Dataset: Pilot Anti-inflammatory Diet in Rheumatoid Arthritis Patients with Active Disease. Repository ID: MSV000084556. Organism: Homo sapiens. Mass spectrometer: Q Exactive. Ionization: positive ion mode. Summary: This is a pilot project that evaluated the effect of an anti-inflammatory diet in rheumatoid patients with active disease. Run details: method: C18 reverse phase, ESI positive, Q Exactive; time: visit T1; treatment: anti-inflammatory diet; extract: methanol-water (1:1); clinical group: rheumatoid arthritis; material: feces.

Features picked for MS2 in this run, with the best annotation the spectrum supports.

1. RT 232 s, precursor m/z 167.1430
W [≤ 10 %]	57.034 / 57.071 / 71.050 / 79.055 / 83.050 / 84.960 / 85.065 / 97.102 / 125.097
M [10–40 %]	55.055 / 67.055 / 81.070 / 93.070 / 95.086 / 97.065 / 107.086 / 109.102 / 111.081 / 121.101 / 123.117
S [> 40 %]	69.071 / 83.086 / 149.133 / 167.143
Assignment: Assigned ions: 149.133 C11H17+, 83.086 C6H11+, 69.071 C5H9+. Composition C11H19O+; not identified further. Estimated probability 1.00.

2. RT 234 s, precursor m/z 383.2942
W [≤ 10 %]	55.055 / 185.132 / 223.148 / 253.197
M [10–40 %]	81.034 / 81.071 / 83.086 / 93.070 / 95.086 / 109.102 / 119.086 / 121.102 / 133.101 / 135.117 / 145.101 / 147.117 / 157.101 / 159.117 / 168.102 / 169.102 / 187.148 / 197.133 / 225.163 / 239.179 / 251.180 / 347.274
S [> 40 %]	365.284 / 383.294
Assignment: Assigned ions: 365.284 C26H37O+, 347.274 C26H35+, 251.180 C19H23+, 239.179 C18H23+, 187.148 C14H19+, 95.086 C7H11+. Composition C26H39O2+; not identified further. Class: Steroids and steroid derivatives. Estimated probability 0.99.
Chance of each structure: 11% CC(=O)CCCC(C)C1CCC2C3=CC=C4CC(O)CC(O)C4(C)C3CCC21C as [M+H-H2O]+ | 3% CC(C=CC(C)C1CC(O)C2=C3CC(O)C4CC(O)CCC4(C)C3CCC21C)CO as [M+H-2H2O]+ | 86% other

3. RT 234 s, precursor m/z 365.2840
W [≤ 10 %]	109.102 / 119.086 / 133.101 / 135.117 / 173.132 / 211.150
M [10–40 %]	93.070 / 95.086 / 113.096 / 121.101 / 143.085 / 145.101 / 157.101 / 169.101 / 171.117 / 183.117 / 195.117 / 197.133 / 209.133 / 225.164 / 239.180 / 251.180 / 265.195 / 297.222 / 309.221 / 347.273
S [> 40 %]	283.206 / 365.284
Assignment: Fragment formulas: 347.273 C26H35+, 283.206 C20H27O+, 225.164 C17H21+, 169.101 C13H13+, 145.101 C11H13+, 143.085 C11H11+. Composition C26H37O+; not identified further. Estimated probability 0.99.

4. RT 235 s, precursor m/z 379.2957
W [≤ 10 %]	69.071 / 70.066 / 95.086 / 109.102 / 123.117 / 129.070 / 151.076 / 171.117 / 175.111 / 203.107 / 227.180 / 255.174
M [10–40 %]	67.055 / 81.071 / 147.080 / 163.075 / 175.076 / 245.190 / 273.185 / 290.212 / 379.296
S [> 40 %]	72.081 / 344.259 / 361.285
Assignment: Assigned ions: 361.285 C22H37N2O2+, 344.259 C22H34NO2+. Composition C22H39N2O3+; not identified further. Estimated probability 0.99.

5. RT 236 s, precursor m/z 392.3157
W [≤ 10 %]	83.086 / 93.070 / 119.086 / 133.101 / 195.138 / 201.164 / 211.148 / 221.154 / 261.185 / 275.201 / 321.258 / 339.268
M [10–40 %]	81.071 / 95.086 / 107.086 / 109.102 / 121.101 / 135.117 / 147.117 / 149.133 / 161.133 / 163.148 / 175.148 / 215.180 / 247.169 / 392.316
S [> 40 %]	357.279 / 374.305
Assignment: Assigned ions: 374.305 C24H40NO2+, 357.279 C24H37O2+, 147.117 C11H15+, 135.117 C10H15+, 109.102 C8H13+, 95.086 C7H11+. Composition C24H42NO3+; not identified further. Class: Steroids and steroid derivatives. Estimated probability 1.00.

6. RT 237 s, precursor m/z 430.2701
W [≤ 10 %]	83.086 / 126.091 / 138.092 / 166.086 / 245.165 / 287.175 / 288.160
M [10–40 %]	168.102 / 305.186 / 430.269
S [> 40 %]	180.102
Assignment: Assigned ions: 305.186 C17H25N2O3+, 287.175 C17H23N2O2+, 245.165 C15H21N2O+, 180.102 C10H14NO2+, 168.102 C9H14NO2+, 166.086 C9H12NO2+. Composition C24H36N3O4+; not identified further. Estimated probability 0.96.

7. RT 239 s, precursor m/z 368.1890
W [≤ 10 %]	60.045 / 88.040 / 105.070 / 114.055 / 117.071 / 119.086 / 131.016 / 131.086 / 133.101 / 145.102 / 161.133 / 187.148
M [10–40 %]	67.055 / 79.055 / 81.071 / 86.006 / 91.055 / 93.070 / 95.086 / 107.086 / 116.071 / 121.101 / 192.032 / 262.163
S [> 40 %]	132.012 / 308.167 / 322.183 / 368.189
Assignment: Assigned ions: 322.183 C18H28NO2S+, 308.167 C17H26NO2S+, 132.012 C4H6NO2S+, 116.071 C5H10NO2+. Likely formula C19H29NO4S ([M+H]+, ion C19H30NO4S+). Estimated probability 0.90.

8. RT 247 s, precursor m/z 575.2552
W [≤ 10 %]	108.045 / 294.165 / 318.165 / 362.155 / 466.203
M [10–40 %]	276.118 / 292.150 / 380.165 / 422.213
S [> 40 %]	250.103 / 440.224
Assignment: Assigned ions: 292.150 C20H19FN+, 250.103 C17H13FN+. Formula C33H35FN2O6, ion [M+H]+. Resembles para-Hydroxyatorvastatin (CC(C)c1c(C(=O)Nc2ccc(O)cc2)c(-c2ccccc2)c(-c2ccc(F)cc2)n1CCC(O)CC(O)CC(=O)O) but not peak for peak; possibly an isomer. The isomer ortho-Hydroxyatorvastatin (CC(C)c1c(C(=O)Nc2ccccc2O)c(-c2ccccc2)c(-c2ccc(F)cc2)n1CCC(O)CC(O)CC(=O)O) fits about as well.

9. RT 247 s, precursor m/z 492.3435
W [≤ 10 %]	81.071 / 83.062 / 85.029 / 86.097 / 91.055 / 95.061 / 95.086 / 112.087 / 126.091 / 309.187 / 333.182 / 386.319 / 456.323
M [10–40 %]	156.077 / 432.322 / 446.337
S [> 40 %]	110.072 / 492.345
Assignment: Main product ions: 446.337 C26H44N3O3+, 432.322 C25H42N3O3+, 333.182 C18H25N2O4+, 156.077 C6H10N3O2+, 110.072 C5H8N3+, 95.061 C5H7N2+. Composition C27H46N3O5+; not identified further. Class: Carboxylic acids and derivatives. Estimated probability 0.99.

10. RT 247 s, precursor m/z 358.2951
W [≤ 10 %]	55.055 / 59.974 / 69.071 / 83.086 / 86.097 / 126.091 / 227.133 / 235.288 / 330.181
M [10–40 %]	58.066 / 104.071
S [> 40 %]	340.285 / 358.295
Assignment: Fragment formulas: 340.285 C20H38NO3+, 126.091 C7H12NO+, 104.071 C4H10NO2+, 83.086 C6H11+, 58.066 C3H8N+, 55.055 C4H7+. Composition C20H40NO4+; not identified further. Class: Carboxylic acids and derivatives. Estimated probability 0.99.

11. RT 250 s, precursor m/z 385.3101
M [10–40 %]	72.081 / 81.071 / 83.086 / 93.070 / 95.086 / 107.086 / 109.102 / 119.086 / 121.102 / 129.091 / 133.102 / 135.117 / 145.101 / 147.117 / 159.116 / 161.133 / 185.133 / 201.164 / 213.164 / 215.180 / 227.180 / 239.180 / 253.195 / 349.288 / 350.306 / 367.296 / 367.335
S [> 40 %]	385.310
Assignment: Fragments: 159.116 C12H15+, 95.086 C7H11+. Composition C26H41O2+; not identified further. Class: Steroids and steroid derivatives. Estimated probability 1.00.

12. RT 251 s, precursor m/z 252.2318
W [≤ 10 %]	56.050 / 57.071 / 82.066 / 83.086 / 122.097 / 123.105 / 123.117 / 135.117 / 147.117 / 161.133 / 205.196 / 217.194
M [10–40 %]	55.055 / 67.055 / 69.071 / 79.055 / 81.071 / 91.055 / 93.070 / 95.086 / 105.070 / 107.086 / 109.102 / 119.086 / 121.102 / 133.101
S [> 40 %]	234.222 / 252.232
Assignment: Composition C16H30NO+; not identified further. Estimated probability 1.00.

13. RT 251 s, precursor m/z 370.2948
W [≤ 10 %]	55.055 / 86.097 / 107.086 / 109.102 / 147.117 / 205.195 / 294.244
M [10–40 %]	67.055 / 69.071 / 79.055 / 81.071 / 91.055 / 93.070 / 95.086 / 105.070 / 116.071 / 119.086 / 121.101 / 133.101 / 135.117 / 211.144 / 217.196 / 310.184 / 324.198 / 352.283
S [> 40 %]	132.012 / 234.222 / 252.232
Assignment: Assigned ions: 252.232 C16H30NO+, 234.222 C16H28N+, 133.101 C10H13+, 119.086 C9H11+, 95.086 C7H11+, 81.071 C6H9+. Composition C21H40NO4+; not identified further. Estimated probability 1.00.

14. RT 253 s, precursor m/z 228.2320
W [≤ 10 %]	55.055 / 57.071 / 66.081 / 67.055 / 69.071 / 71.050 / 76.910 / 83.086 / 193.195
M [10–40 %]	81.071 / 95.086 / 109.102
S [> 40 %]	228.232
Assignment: Fragments: 109.102 C8H13+, 95.086 C7H11+, 81.071 C6H9+, 67.055 C5H7+. Composition C14H30NO+; not identified further. Estimated probability 1.00.

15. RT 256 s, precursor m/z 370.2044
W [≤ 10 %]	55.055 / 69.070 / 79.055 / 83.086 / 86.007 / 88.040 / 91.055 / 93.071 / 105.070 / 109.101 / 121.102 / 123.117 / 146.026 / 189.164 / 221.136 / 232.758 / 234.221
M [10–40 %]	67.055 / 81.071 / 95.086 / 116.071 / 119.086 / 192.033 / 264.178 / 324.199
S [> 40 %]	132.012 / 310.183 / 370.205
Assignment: Peaks explained: 324.199 C18H30NO2S+, 310.183 C17H28NO2S+, 264.178 C16H26NS+, 132.012 C4H6NO2S+, 116.071 C5H10NO2+, 81.071 C6H9+. Likely formula C19H31NO4S ([M+H]+, ion C19H32NO4S+). Class: Carboxylic acids and derivatives. Estimated probability 0.87.

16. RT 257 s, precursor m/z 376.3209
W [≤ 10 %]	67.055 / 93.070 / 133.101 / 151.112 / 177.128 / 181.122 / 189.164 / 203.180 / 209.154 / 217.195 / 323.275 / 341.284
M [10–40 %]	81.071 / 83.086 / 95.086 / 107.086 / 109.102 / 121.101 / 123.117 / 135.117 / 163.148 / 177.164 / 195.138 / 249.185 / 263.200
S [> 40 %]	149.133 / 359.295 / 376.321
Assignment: Composition C24H42NO2+; not identified further. Class: Steroids and steroid derivatives. Estimated probability 1.00.

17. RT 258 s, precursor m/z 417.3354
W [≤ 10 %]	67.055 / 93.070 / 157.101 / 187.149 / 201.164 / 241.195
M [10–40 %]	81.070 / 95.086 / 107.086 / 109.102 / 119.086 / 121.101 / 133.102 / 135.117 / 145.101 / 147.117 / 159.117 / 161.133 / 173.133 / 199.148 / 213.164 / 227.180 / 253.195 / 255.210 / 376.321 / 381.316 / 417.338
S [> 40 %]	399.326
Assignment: Peaks explained: 399.326 C27H43O2+, 159.117 C12H15+. Composition C27H45O3+; not identified further. Class: Steroids and steroid derivatives. Estimated probability 1.00.

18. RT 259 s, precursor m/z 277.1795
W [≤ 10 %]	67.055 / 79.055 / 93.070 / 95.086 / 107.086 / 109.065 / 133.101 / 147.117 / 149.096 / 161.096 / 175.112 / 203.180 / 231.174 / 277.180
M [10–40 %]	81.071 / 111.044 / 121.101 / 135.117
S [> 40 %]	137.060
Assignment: Fragments: 137.060 C8H9O2+, 135.117 C10H15+, 121.101 C9H13+, 111.044 C6H7O2+, 93.070 C7H9+, 81.071 C6H9+. Composition C17H25O3+; not identified further. Estimated probability 1.00.

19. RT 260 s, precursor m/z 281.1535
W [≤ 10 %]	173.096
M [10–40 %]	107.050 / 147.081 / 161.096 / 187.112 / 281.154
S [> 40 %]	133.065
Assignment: Peaks explained: 187.112 C13H15O+, 173.096 C12H13O+, 161.096 C11H13O+, 147.081 C10H11O+, 133.065 C9H9O+, 107.050 C7H7O+. Composition C19H21O2+; not identified further. Estimated probability 1.00.

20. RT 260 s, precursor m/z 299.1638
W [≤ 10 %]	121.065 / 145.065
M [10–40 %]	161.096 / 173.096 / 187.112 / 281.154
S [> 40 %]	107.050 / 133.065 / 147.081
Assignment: Peaks explained: 133.065 C9H9O+, 107.050 C7H7O+. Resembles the [M+H-H2O]+ spectrum of Enterodiol (OCC(Cc1cccc(O)c1)C(CO)Cc1cccc(O)c1, m/z 285.1485); the precursor differs by +CH2. That gives C19H23O3+. Most simply one more CH2 (methylated form or homolog), position undetermined.

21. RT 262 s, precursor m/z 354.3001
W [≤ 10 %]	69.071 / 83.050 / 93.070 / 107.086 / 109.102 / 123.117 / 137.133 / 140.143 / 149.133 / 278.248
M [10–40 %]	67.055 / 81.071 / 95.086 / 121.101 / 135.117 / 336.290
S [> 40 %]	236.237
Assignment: Main product ions: 336.290 C21H38NO2+, 236.237 C16H30N+, 95.086 C7H11+, 81.071 C6H9+. Likely formula C21H39NO3 ([M+H]+, ion C21H40NO3+). Estimated probability 0.90.

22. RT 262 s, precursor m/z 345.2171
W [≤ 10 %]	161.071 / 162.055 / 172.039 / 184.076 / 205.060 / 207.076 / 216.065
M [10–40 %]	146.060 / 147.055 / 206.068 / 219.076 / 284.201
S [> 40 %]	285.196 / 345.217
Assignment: Peaks explained: 285.196 C18H25N2O+, 284.201 C19H26NO+, 147.055 C8H7N2O+. Likely formula C20H28N2O3 ([M+H]+, ion C20H29N2O3+). Estimated probability 0.86.
